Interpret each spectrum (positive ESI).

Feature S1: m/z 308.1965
# High
308.1962 [C16H26N3O3+ precursor]
# Mid
137.1074 [C8H13N2+],264.2070 [C15H26N3O+ loss of CO2]
# Low
70.0653 [C4H8N+],72.0813 [C4H10N+],84.0809 [C5H10N+],86.0966 [C5H12N+],130.0861 [C6H12NO2+],164.0376,266.1861 [C14H24N3O2+ loss of C2H2O]
-> The ion is C16H26N3O3+. (p = 0.99). Elutes at 40 s.

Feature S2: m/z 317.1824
# High
86.0966 [C5H12N+],141.0658 [C6H9N2O2+],185.1283 [C9H17N2O2+],227.1390 [C11H19N2O3+ loss of C2H6N2O2],273.1443 [C12H21N2O5+ loss of CH4N2]
# Mid
84.0810 [C5H10N+],116.0707 [C5H10NO2+],132.1021 [C6H14NO2+],158.0925 [C6H12N3O2+],186.0872 [C7H12N3O3+]
-> Ion C13H25N4O5+, likely [M+H]+ of C13H24N4O5; structure open. (p = 0.99). Elutes at 45 s.

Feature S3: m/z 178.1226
# High
119.0492 [C8H7O+ loss of C3H9N],178.1227 [C11H16NO+ precursor]
# Mid
58.0656 [C3H8N+],75.0266,91.0544 [C7H7+ loss of C4H9NO],128.9508
# Low
120.0524,130.0499,135.9455,146.9613
-> Ion C11H16NO+, likely [M+H]+ of C11H15NO; structure open. (p = 0.98). Elutes at 44 s.

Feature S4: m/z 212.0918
# High
184.0969 [C9H14NO3+ loss of CO],212.0917 [C10H14NO4+ precursor]
# Mid
70.0655 [C4H8N+],113.9637,185.1004
# Low
72.0811 [C4H10N+],86.0965,114.0551 [C5H8NO2+ loss of C5H6O2],116.0706 [C5H10NO2+ loss of C5H4O2],131.9743
-> The ion is C10H14NO4+. (p = 1.00). Elutes at 40 s.

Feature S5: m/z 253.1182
# High
60.0448 [C2H6NO+],120.0807 [C8H10N+],166.0862 [C9H12NO2+ loss of C3H5NO2]
# Mid
104.1069,167.0896,207.1126 [C11H15N2O2+ loss of CH2O2],253.1183 [C12H17N2O4+ precursor]
# Low
121.0840,140.0338,235.1075 [C12H15N2O3+ loss of H2O]
-> [M+H]+ of C12H16N2O4. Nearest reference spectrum Ser-phe, NC(CO)C(=O)NC(Cc1ccccc1)C(=O)O; the fit is partial, so an isomer is as likely. Class: Organic acids and derivatives > Carboxylic acids and derivatives. Elutes at 46 s.

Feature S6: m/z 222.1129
# High
58.0656 [C3H8N+],119.0492 [C8H7O+],178.1226 [C11H16NO+ loss of CO2],222.1128 [C12H16NO3+ precursor]
# Mid
91.0540 [C7H7+],120.0808 [C8H10N+],135.0441 [C8H7O2+ loss of C4H9NO],163.0391 [C9H7O3+ loss of C3H9N],176.1068 [C11H14NO+ loss of CH2O2],204.0879
-> The ion is C12H16NO3+. (p = 1.00). Elutes at 43 s.

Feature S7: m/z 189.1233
# High
86.0966 [C5H12N+],132.1019 [C6H14NO2+ loss of C2H3NO],143.1180 [C7H15N2O+ loss of CH2O2]
# Mid
69.0703 [C5H9+],71.0495 [C4H7O+],75.0556 [C2H7N2O+],76.0396 [C2H6NO2+],172.0968 [C8H14NO3+ loss of NH3]
# Low
87.0998,144.1218
-> Ion C8H17N2O3+, likely [M+H]+ of C8H16N2O3; structure open. Class: Carboxylic acids and derivatives. (p = 0.93). Elutes at 35 s.
Possible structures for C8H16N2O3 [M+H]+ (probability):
- 15% Gly-Ile, CCC(C)C(NC(=O)CN)C(=O)O
- 12% Gly-Leu, CC(C)CC(NC(=O)CN)C(=O)O
- 73% not listed

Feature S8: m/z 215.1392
# High
72.0811 [C4H10N+ valine immonium],116.0706 [C5H10NO2+ (*N1CCCC1C(=O)O)]
# Mid
70.0654 [C4H8N+ pyrrolinium (proline/pyrrolidine immonium)],215.1403 [C10H19N2O3+ precursor]
# Low
55.0548 [C4H7+],73.0844,92.9827,117.0740,170.0812 [C8H12NO3+ loss of C2H7N],198.0760
-> Neutral formula C10H18N2O3 ([M+H]+); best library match Valylproline, SMILES CC(C)C(N)C(=O)N1CCCC1C(=O)O. Compound class: Organic acids and derivatives / Carboxylic acids and derivatives. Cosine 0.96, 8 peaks. Elutes at 34 s.

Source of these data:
Species: Mus musculus
Instrument: Q Exactive
Preparation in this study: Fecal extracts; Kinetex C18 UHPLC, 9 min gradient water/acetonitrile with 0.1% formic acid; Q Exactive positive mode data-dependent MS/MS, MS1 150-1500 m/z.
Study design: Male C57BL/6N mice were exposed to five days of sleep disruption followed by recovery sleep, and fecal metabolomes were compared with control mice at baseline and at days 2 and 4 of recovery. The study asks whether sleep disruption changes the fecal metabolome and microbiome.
Method: C18 UHPLC, Q Exactive, positive mode
Strain: C57BL/6N
Material: feces
Title: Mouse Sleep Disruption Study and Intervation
